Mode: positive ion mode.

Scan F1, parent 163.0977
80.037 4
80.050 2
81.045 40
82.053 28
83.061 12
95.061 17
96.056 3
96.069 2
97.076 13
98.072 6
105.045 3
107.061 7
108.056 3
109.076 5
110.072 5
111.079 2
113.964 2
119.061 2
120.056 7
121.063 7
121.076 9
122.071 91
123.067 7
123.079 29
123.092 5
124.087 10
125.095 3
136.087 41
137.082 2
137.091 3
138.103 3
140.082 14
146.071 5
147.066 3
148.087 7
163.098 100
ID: Composition C8H11N4+; not identified further. Retention 599 s.
Peaks:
- m/z 163.098 C8H11N4+ (precursor)
- m/z 146.071 C8H8N3+
- m/z 136.087 C7H10N3+
- m/z 124.087 C6H10N3+
- m/z 123.092 C7H11N2+
- m/z 123.067 C5H7N4+
- m/z 122.071 C6H8N3+
- m/z 121.076 C7H9N2+
- m/z 120.056 C6H6N3+
- m/z 110.072 C5H8N3+
- m/z 109.076 C6H9N2+
- m/z 107.061 C6H7N2+
- m/z 98.072 C4H8N3+
- m/z 97.076 C5H9N2+
- m/z 95.061 C5H7N2+
- m/z 83.061 C4H7N2+
- m/z 81.045 C4H5N2+

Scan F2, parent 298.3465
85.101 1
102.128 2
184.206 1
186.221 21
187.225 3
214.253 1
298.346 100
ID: Composition C20H44N+; not identified further. Class: Organonitrogen compounds. Retention 600 s.
Peaks:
- m/z 298.346 C20H44N+ (precursor)
- m/z 186.221 C12H28N+
- m/z 102.128 C6H16N+

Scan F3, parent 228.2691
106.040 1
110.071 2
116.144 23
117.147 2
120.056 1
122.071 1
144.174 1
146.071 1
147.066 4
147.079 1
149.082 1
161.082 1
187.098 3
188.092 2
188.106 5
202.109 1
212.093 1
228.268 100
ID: Composition C15H34N+; not identified further. Class: Organonitrogen compounds. Retention 600 s.
Peaks:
- m/z 228.268 C15H34N+ (precursor)
- m/z 116.144 C7H18N+

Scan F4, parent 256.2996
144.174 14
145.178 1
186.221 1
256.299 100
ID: Composition C17H38N+; not identified further. Retention 605 s.
Peaks:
- m/z 256.299 C17H38N+ (precursor)
- m/z 186.221 C12H28N+
- m/z 144.174 C9H22N+

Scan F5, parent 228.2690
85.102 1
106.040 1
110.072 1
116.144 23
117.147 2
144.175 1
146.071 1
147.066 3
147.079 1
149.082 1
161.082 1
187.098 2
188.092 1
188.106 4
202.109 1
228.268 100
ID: Composition C15H34N+; not identified further. Class: Organonitrogen compounds. Retention 606 s.
Peaks:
- m/z 228.268 C15H34N+ (precursor)
- m/z 116.144 C7H18N+

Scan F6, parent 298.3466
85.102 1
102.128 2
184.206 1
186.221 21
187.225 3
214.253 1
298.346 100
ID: Composition C20H44N+; not identified further. Class: Organonitrogen compounds. Retention 606 s.
Peaks:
- m/z 298.346 C20H44N+ (precursor)
- m/z 186.221 C12H28N+
- m/z 102.128 C6H16N+

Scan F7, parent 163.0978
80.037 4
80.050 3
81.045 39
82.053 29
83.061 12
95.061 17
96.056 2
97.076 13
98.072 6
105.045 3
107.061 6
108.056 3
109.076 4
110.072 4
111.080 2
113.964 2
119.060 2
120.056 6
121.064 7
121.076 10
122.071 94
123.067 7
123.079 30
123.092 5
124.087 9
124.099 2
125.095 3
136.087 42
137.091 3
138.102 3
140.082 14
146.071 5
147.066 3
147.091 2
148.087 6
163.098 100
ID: Composition C8H11N4+; not identified further. Retention 607 s.
Peaks:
- m/z 163.098 C8H11N4+ (precursor)
- m/z 146.071 C8H8N3+
- m/z 136.087 C7H10N3+
- m/z 124.087 C6H10N3+
- m/z 123.092 C7H11N2+
- m/z 123.067 C5H7N4+
- m/z 122.071 C6H8N3+
- m/z 121.076 C7H9N2+
- m/z 120.056 C6H6N3+
- m/z 110.072 C5H8N3+
- m/z 109.076 C6H9N2+
- m/z 107.061 C6H7N2+
- m/z 98.072 C4H8N3+
- m/z 97.076 C5H9N2+
- m/z 95.061 C5H7N2+
- m/z 83.061 C4H7N2+
- m/z 81.045 C4H5N2+

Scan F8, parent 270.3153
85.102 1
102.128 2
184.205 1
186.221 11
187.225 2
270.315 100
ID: Composition C18H40N+; not identified further. Class: Organonitrogen compounds. Retention 608 s.
Peaks:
- m/z 270.315 C18H40N+ (precursor)
- m/z 186.221 C12H28N+
- m/z 184.205 C12H26N+
- m/z 102.128 C6H16N+
- m/z 85.102 C6H13+

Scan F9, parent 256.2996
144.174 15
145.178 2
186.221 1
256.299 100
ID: Composition C17H38N+; not identified further. Class: Organonitrogen compounds. Retention 611 s.
Peaks:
- m/z 256.299 C17H38N+ (precursor)
- m/z 186.221 C12H28N+
- m/z 144.174 C9H22N+

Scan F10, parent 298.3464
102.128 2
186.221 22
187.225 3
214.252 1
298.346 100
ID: Composition C20H44N+; not identified further. Class: Organonitrogen compounds. Retention 612 s.
Peaks:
- m/z 298.346 C20H44N+ (precursor)
- m/z 186.221 C12H28N+
- m/z 102.128 C6H16N+

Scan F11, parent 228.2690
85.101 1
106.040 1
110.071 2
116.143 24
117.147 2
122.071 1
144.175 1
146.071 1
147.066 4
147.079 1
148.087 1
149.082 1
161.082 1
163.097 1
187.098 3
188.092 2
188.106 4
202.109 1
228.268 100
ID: Composition C15H34N+; not identified further. Class: Organonitrogen compounds. Retention 612 s.
Peaks:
- m/z 228.268 C15H34N+ (precursor)
- m/z 116.143 C7H18N+

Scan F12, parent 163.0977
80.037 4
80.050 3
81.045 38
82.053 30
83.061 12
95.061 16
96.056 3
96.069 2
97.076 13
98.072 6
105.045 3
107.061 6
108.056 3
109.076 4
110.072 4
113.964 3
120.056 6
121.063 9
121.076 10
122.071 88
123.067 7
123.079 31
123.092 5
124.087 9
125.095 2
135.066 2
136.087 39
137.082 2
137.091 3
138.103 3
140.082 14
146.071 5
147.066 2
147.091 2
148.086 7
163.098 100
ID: Composition C8H11N4+; not identified further. Retention 614 s.
Peaks:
- m/z 163.098 C8H11N4+ (precursor)
- m/z 146.071 C8H8N3+
- m/z 136.087 C7H10N3+
- m/z 124.087 C6H10N3+
- m/z 123.092 C7H11N2+
- m/z 123.067 C5H7N4+
- m/z 122.071 C6H8N3+
- m/z 121.076 C7H9N2+
- m/z 120.056 C6H6N3+
- m/z 110.072 C5H8N3+
- m/z 109.076 C6H9N2+
- m/z 107.061 C6H7N2+
- m/z 98.072 C4H8N3+
- m/z 97.076 C5H9N2+
- m/z 95.061 C5H7N2+
- m/z 83.061 C4H7N2+
- m/z 81.045 C4H5N2+

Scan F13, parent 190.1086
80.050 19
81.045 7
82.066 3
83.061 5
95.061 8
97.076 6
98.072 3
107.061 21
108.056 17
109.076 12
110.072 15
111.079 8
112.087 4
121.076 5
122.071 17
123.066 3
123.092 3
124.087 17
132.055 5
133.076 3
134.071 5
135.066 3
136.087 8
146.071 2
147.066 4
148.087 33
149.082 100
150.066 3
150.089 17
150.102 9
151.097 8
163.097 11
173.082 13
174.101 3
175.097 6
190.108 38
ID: Composition C9H12N5+; not identified further. Retention 615 s.
Peaks:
- m/z 190.108 C9H12N5+ (precursor)
- m/z 173.082 C9H9N4+
- m/z 163.097 C8H11N4+
- m/z 151.097 C7H11N4+
- m/z 150.102 C8H12N3+
- m/z 149.082 C7H9N4+
- m/z 148.087 C8H10N3+
- m/z 147.066 C7H7N4+
- m/z 136.087 C7H10N3+
- m/z 134.071 C7H8N3+
- m/z 132.055 C7H6N3+
- m/z 124.087 C6H10N3+
- m/z 122.071 C6H8N3+
- m/z 121.076 C7H9N2+
- m/z 110.072 C5H8N3+
- m/z 109.076 C6H9N2+
- m/z 108.056 C5H6N3+
- m/z 107.061 C6H7N2+
- m/z 97.076 C5H9N2+
- m/z 95.061 C5H7N2+
- m/z 83.061 C4H7N2+
- m/z 81.045 C4H5N2+
- m/z 80.050 C5H6N+

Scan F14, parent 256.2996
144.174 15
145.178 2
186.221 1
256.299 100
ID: Composition C17H38N+; not identified further. Class: Organonitrogen compounds. Retention 617 s.
Peaks:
- m/z 256.299 C17H38N+ (precursor)
- m/z 186.221 C12H28N+
- m/z 144.174 C9H22N+

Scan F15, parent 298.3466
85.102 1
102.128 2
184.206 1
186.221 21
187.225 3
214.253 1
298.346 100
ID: Composition C20H44N+; not identified further. Class: Organonitrogen compounds. Retention 618 s.
Peaks:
- m/z 298.346 C20H44N+ (precursor)
- m/z 186.221 C12H28N+
- m/z 102.128 C6H16N+

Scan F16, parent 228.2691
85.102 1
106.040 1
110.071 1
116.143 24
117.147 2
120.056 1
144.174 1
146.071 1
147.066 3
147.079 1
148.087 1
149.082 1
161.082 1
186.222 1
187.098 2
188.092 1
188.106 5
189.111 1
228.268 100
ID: Composition C15H34N+; not identified further. Class: Organonitrogen compounds. Retention 618 s.
Peaks:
- m/z 228.268 C15H34N+ (precursor)
- m/z 116.143 C7H18N+

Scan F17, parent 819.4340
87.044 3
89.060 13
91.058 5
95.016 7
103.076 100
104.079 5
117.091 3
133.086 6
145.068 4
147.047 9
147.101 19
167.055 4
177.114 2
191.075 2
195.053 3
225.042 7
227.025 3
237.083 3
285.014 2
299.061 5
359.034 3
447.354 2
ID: Unassigned. Retention 622 s.

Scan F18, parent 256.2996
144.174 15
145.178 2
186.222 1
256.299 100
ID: Composition C17H38N+; not identified further. Class: Organonitrogen compounds. Retention 623 s.
Peaks:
- m/z 256.299 C17H38N+ (precursor)
- m/z 186.222 C12H28N+
- m/z 144.174 C9H22N+

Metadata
Sample origin: Homo sapiens
MS platform: Q Exactive
Study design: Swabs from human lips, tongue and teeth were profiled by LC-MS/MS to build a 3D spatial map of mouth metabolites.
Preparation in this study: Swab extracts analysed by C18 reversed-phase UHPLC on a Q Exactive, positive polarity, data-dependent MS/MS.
Method: C18 RP-UHPLC, Q Exactive, positive mode
Material: mouth swab
Title: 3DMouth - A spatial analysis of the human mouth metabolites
